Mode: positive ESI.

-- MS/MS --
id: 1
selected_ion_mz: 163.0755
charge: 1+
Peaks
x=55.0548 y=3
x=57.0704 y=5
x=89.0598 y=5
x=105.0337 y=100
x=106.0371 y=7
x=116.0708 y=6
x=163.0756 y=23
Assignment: Ion formula C10H11O2+; adduct and structure open. Possibly formed in the source. Estimated probability 1.00. Retention time: 143 s.
Annotated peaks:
- 105.0337 C7H5O+ (C3H6O lost)
- 163.0756 precursor

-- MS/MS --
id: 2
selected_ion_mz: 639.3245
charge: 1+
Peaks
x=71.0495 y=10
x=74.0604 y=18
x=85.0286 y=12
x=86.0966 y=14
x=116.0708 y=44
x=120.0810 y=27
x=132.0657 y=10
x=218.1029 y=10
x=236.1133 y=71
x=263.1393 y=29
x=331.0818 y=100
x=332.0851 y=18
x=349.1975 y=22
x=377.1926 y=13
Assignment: C30H47N4O11+; most likely C30H46N4O11 as [M+H]+. No structure assigned. Likely class: Carboxylic acids and derivatives. Estimated probability 0.93. Retention time: 169 s.
Candidates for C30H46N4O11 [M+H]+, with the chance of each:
- CCC(C)C(NC(=O)C(NCC(=O)C(O)C(O)C(O)CO)C(C)O)C(=O)NC(Cc1ccccc1)C(=O)N1CCCC1C(=O)O (in silico): 9%
- CC(C)CC(NC(=O)C(NCC(=O)C(O)C(O)C(O)CO)C(C)O)C(=O)NC(Cc1ccccc1)C(=O)N1CCCC1C(=O)O (in silico): 7%
- something else: 84%
Annotated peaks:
- 71.0495 C4H7O+
- 74.0604 C3H8NO+
- 85.0286 C4H5O2+
- 86.0966 C5H12N+
- 116.0708 C5H10NO2+
- 120.0810 C8H10N+
- 132.0657 C5H10NO3+
- 218.1029 C9H16NO5+
- 236.1133 C9H18NO6+
- 263.1393 C14H19N2O3+
- 331.0818 C17H15O7+
- 349.1975 C15H29N2O7+
- 377.1926 C16H29N2O8+

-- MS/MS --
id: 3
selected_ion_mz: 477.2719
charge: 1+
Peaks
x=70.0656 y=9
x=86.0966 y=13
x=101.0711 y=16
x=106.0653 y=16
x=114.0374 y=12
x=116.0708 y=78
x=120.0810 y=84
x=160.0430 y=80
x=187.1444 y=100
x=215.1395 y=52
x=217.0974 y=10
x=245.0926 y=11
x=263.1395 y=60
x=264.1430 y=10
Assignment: C24H37N4O6+; most likely C24H36N4O6 as [M+H]+. No structure assigned. Likely class: Polypeptides. Estimated probability 0.95. Retention time: 174 s.
Candidates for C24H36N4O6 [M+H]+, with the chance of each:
- CCC(C)C(NC(=O)C(N)C(C)O)C(=O)NC(Cc1ccccc1)C(=O)N1CCCC1C(=O)O (in silico): 19%
- CC(C)CC(NC(=O)C(N)C(C)O)C(=O)NC(Cc1ccccc1)C(=O)N1CCCC1C(=O)O (in silico): 3%
- something else: 78%
Annotated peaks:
- 70.0656 C4H8N+
- 86.0966 C5H12N+
- 101.0711 C4H9N2O+
- 106.0653 C7H8N+
- 116.0708 C5H10NO2+
- 120.0810 C8H10N+
- 187.1444 C9H19N2O2+
- 215.1395 C10H19N2O3+
- 217.0974 C12H13N2O2+
- 245.0926 C13H13N2O3+
- 263.1395 C14H19N2O3+

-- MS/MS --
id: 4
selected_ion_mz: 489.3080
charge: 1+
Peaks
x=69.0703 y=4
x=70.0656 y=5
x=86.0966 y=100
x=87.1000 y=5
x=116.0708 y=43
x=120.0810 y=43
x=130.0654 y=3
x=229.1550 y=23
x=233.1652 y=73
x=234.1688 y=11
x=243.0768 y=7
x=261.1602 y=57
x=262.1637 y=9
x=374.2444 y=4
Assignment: C26H41N4O5+; most likely C26H40N4O5 as [M+H]+. No structure assigned. Likely class: Polypeptides. Estimated probability 0.98. Retention time: 181 s.
Candidates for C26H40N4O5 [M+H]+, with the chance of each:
- CCC(C)C(N)C(=O)NC(Cc1ccccc1)C(=O)NC(C(=O)N1CCCC1C(=O)O)C(C)CC (in silico): 9%
- CCC(C)C(N)C(=O)NC(Cc1ccccc1)C(=O)NC(CC(C)C)C(=O)N1CCCC1C(=O)O (in silico): 3%
- CCC(C)C(NC(=O)C(Cc1ccccc1)NC(=O)C(N)CC(C)C)C(=O)N1CCCC1C(=O)O (in silico): 3%
- something else: 85%
Annotated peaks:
- 70.0656 C4H8N+
- 86.0966 C5H12N+
- 116.0708 C5H10NO2+
- 120.0810 C8H10N+
- 229.1550 C11H21N2O3+
- 233.1652 C14H21N2O+
- 243.0768 C13H11N2O3+
- 261.1602 C15H21N2O2+
- 374.2444 C21H32N3O3+

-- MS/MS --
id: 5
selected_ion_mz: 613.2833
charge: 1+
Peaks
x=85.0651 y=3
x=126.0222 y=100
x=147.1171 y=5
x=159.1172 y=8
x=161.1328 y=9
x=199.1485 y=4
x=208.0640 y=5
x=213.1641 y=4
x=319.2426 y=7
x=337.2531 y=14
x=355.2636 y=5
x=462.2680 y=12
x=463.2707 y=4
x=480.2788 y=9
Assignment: C26H49N2O10S2+; most likely C26H45NO10S2 as [M+NH4]+. No structure assigned. Likely class: Steroids and steroid derivatives. Estimated probability 0.92. Retention time: 182 s.
Candidates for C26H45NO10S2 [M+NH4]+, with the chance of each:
- CC(CCC(=O)NCCS(=O)(=O)O)C1CCC2C3C(OS(=O)(=O)O)C(O)C4CC(O)CCC4(C)C3CCC12C: 14%
- something else: 86%
Annotated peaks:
- 126.0222 C2H8NO3S+
- 147.1171 C11H15+
- 159.1172 C12H15+
- 161.1328 C12H17+
- 199.1485 C15H19+
- 208.0640 C7H14NO4S+
- 355.2636 C24H35O2+

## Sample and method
Source: Mus musculus
Mass spectrometer: Q Exactive
Preparation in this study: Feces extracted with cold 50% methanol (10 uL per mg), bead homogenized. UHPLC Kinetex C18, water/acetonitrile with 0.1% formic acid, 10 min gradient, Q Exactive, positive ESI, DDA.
Study design: Pregnant mouse dams were given ampicillin or PBS either before delivery (antepartum) or after birth (postpartum). Fecal and serum samples from dams and infants were profiled by untargeted LC-MS/MS over time to see how maternal antibiotics change the metabolome.
Method: C18 positive mode DDA Q Exactive
Material: feces
Study: Maternal Infant Mouse Antibiotics
